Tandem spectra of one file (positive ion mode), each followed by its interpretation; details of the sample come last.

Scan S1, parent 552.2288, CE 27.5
61.029: 4 <C2H5O2+>,
69.034: 8 <C4H5O+>,
85.029: 29 <C4H5O2+>,
97.029: 10 <C5H5O2+>,
107.050: 9 <C7H7O+>,
127.039: 7 <C6H7O3+>,
137.060: 82 <C8H9O2+>,
145.049: 7 <C6H9O4+>,
147.044: 8 <C9H7O2+>,
163.075: 6 <C10H11O2+>,
167.070: 5 <C9H11O3+>,
179.070: 9 <C10H11O3+>,
195.102: 33 <C11H15O3+>,
211.096: 100 <C11H15O4+>
Interpretation: Likely formula C23H34O14 ([M+NH4]+, ion C23H38NO14+).

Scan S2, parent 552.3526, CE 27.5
93.070: 32 <C7H9+>,
105.070: 41 <C8H9+>,
107.086: 44 <C8H11+>,
109.102: 27 <C8H13+>,
119.086: 72 <C9H11+>,
121.101: 80 <C9H13+>,
131.086: 27 <C10H11+>,
133.101: 96 <C10H13+>,
135.117: 29 <C10H15+>,
145.101: 28 <C11H13+>,
147.117: 26 <C11H15+>,
159.117: 40 <C12H15+>,
161.133: 42 <C12H17+>,
163.148: 60 <C12H19+>,
173.132: 63 <C13H17+>,
191.143: 67 <C13H19O+>,
201.127: 39 <C14H17O+>,
207.138: 28 <C13H19O2+>,
453.300: 54 <C29H41O4+ loss of CH9NO4>,
481.294: 68 <C30H41O5+ loss of H9NO3>,
499.305: 100 <C30H43O6+ loss of 2 H2O + NH3>,
517.316: 65 <C30H45O7+ loss of H2O + NH3>
Interpretation: Likely formula C30H46O8 ([M+NH4]+, ion C30H50NO8+).

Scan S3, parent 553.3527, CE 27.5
79.055: 43 <C6H7+>,
81.071: 28 <C6H9+>,
91.055: 32 <C7H7+>,
93.070: 61 <C7H9+>,
95.086: 24 <C7H11+>,
105.070: 38 <C8H9+>,
107.086: 66 <C8H11+>,
111.045: 23 <C6H7O2+>,
121.101: 24 <C9H13+>,
131.086: 62 <C10H11+>,
133.101: 66 <C10H13+>,
135.117: 72 <C10H15+>,
137.096: 62 <C9H13O+>,
145.101: 26 <C11H13+>,
173.133: 46 <C13H17+>,
181.086: 57 <C10H13O3+>,
215.143: 99 <C15H19O+>,
235.133: 72 <C14H19O3+>,
237.148: 43 <C14H21O3+>,
317.211: 43 <C20H29O3+>,
417.227: 100 <C24H33O6+>,
553.353: 92 <C34H49O6+ (precursor)>
Interpretation: Best ion formula, uncertain: C34H49O6+.

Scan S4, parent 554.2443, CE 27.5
85.029: 22 <C4H5O2+>,
97.029: 7 <C5H5O2+>,
107.050: 31 <C7H7O+>,
127.039: 4 <C6H7O3+>,
135.080: 9 <C9H11O+>,
145.050: 6 <C6H9O4+>,
163.075: 25 <C10H11O2+>,
167.070: 65 <C9H11O3+>,
195.102: 29 <C11H15O3+>,
213.112: 100 <C11H17O4+>
Interpretation: Likely formula C23H36O14 ([M+NH4]+, ion C23H40NO14+).

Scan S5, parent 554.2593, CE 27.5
85.029: 11 <C4H5O2+>,
91.055: 12 <C7H7+>,
95.050: 10 <C6H7O+>,
107.049: 28 <C7H7O+>,
123.044: 13 <C7H7O2+>,
137.060: 71 <C8H9O2+>,
143.086: 20 <C11H11+>,
151.039: 17 <C8H7O3+>,
151.075: 18 <C9H11O2+>,
153.055: 15 <C8H9O3+>,
165.091: 11 <C10H13O2+>,
167.070: 72 <C9H11O3+>,
171.080: 37 <C12H11O+>,
181.086: 63 <C10H13O3+>,
183.066: 11 <C9H11O4+>,
188.083: 23 <C12H12O2+•>,
195.102: 15 <C11H15O3+>,
203.106: 100 <C13H15O2+>,
221.117: 35 <C13H17O3+>,
251.128: 22 <C14H19O4+>,
357.169: 34 <C21H25O5+>,
375.180: 13 <C21H27O6+>
Interpretation: Likely formula C27H36O11 ([M+NH4]+, ion C27H40NO11+).

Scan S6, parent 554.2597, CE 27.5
85.029: 10 <C4H5O2+>,
91.055: 15 <C7H7+>,
107.050: 25 <C7H7O+>,
121.065: 21 <C8H9O+>,
123.044: 12 <C7H7O2+>,
125.060: 11 <C7H9O2+>,
137.060: 70 <C8H9O2+>,
143.086: 26 <C11H11+>,
151.039: 12 <C8H7O3+>,
151.076: 21 <C9H11O2+>,
153.054: 15 <C8H9O3+>,
167.070: 71 <C9H11O3+>,
171.080: 42 <C12H11O+>,
181.086: 56 <C10H13O3+>,
183.065: 13 <C9H11O4+>,
188.083: 18 <C12H12O2+•>,
195.102: 15 <C11H15O3+>,
203.107: 100 <C13H15O2+>,
221.118: 37 <C13H17O3+>,
251.128: 22 <C14H19O4+>,
357.169: 34 <C21H25O5+>,
375.179: 11
Interpretation: Likely formula C27H36O11 ([M+NH4]+, ion C27H40NO11+).

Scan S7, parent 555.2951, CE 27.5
71.050: 12 <C4H7O+>,
79.055: 24 <C6H7+>,
81.071: 31 <C6H9+>,
91.055: 21 <C7H7+>,
109.065: 26 <C7H9O+>,
113.060: 13 <C6H9O2+>,
139.112: 12 <C9H15O+>,
165.091: 12 <C10H13O2+>,
189.091: 12 <C12H13O2+>,
193.086: 35 <C11H13O3+>,
205.086: 14 <C12H13O3+>,
211.096: 36 <C11H15O4+>,
221.081: 12 <C12H13O4+>,
231.102: 20 <C14H15O3+>,
237.148: 23 <C14H21O3+>,
249.112: 17 <C14H17O4+>,
265.144: 12 <C15H21O4+>,
283.133: 16 <C18H19O3+>,
301.143: 28 <C18H21O4+>,
319.154: 59 <C18H23O5+>,
373.201: 30 <C22H29O5+>,
555.295: 100 <C32H43O8+ (precursor)>
Interpretation: Composition C32H43O8+; not identified further.

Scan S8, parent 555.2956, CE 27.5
67.055: 10 <C5H7+>,
79.055: 24 <C6H7+>,
81.071: 32 <C6H9+>,
91.055: 18 <C7H7+>,
93.071: 10 <C7H9+>,
109.065: 22 <C7H9O+>,
113.060: 11 <C6H9O2+>,
139.112: 11 <C9H15O+>,
165.091: 13 <C10H13O2+>,
193.086: 31 <C11H13O3+>,
205.086: 13 <C12H13O3+>,
211.096: 35 <C11H15O4+>,
221.081: 10 <C12H13O4+>,
231.102: 20 <C14H15O3+>,
237.149: 22 <C14H21O3+>,
249.112: 18 <C14H17O4+>,
265.145: 13 <C15H21O4+>,
283.133: 15 <C18H19O3+>,
301.143: 31 <C18H21O4+>,
319.154: 70 <C18H23O5+>,
373.201: 36 <C22H29O5+>,
555.295: 100 <C32H43O8+ (precursor)>
Interpretation: Composition C32H43O8+; not identified further.

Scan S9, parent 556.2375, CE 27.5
85.029: 13 <C4H5O2+>,
91.055: 16 <C7H7+>,
103.055: 20 <C8H7+>,
105.070: 8 <C8H9+>,
119.049: 15 <C8H7O+>,
131.049: 65 <C9H7O+>,
137.060: 20 <C8H9O2+>,
147.044: 15 <C9H7O2+>,
149.060: 12 <C9H9O2+>,
151.075: 25 <C9H11O2+>,
153.055: 7 <C8H9O3+>,
161.060: 21 <C10H9O2+>,
162.068: 17 <C10H10O2+•>,
163.075: 100 <C10H11O2+>,
177.055: 9 <C10H9O3+>,
179.070: 35 <C10H11O3+>,
181.086: 12 <C10H13O3+>,
197.081: 23 <C10H13O4+>,
207.101: 13 <C12H15O3+>,
327.122: 39,
359.149: 27 <C20H23O6+>,
377.160: 11 <C20H25O7+>
Interpretation: Likely formula C26H34O12 ([M+NH4]+, ion C26H38NO12+).

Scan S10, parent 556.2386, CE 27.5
85.029: 8 <C4H5O2+>,
91.055: 5 <C7H7+>,
107.050: 9 <C7H7O+>,
121.065: 6 <C8H9O+>,
123.044: 5 <C7H7O2+>,
129.070: 7 <C10H9+>,
137.060: 14 <C8H9O2+>,
147.044: 14 <C9H7O2+>,
147.080: 5 <C10H11O+>,
149.060: 8 <C9H9O2+>,
153.019: 5 <C7H5O4+>,
153.055: 5 <C8H9O3+>,
157.065: 6 <C11H9O+>,
161.060: 5 <C10H9O2+>,
167.070: 36 <C9H11O3+>,
175.075: 31 <C11H11O2+>,
181.086: 24 <C10H13O3+>,
193.086: 5 <C11H13O3+>,
301.108: 10 <C17H17O5+>,
329.138: 15 <C19H21O5+>,
347.149: 100 <C19H23O6+>,
348.154: 6
Interpretation: Likely formula C26H34O12 ([M+NH4]+, ion C26H38NO12+).

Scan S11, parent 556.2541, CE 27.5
91.055: 7 <C7H7+>,
105.070: 5 <C8H9+>,
121.029: 50 <C7H5O2+>,
129.070: 5 <C10H9+>,
133.065: 5 <C9H9O+>,
137.060: 27 <C8H9O2+>,
139.039: 9 <C7H7O3+>,
151.076: 7 <C9H11O2+>,
161.060: 100 <C10H9O2+>,
161.096: 21 <C11H13O+>,
175.075: 12 <C11H11O2+>,
189.091: 52 <C12H13O2+>,
207.102: 99 <C12H15O3+>,
219.102: 5 <C13H15O3+>,
257.138: 5,
283.081: 10 <C13H15O7+>,
311.128: 6 <C19H19O4+>,
337.142: 5,
355.154: 24 <C21H23O5+>,
367.154: 4 <C22H23O5+>,
397.165: 10 <C23H25O6+>,
479.204: 5
Interpretation: Likely formula C30H34O9 ([M+NH4]+, ion C30H38NO9+).

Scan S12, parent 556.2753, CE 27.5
81.071: 4 <C6H9+>,
85.029: 10 <C4H5O2+>,
91.054: 4 <C7H7+>,
99.081: 20 <C6H11O+>,
105.070: 5 <C8H9+>,
107.050: 5 <C7H7O+>,
131.049: 7 <C9H7O+>,
137.060: 100 <C8H9O2+>,
145.065: 10 <C10H9O+>,
145.101: 21 <C11H13+>,
151.075: 6 <C9H11O2+>,
153.054: 5 <C8H9O3+>,
158.073: 5,
163.075: 6 <C10H11O2+>,
167.070: 22 <C9H11O3+>,
173.096: 34 <C12H13O+>,
178.099: 4,
205.122: 100 <C13H17O2+>,
206.126: 5,
223.133: 21 <C13H19O3+>,
235.134: 10 <C14H19O3+>,
341.140: 5
Interpretation: Likely formula C27H38O11 ([M+NH4]+, ion C27H42NO11+).

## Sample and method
Species named by the depositors: Callistemon rigidus
Mass spectrometer: Q Exactive
Data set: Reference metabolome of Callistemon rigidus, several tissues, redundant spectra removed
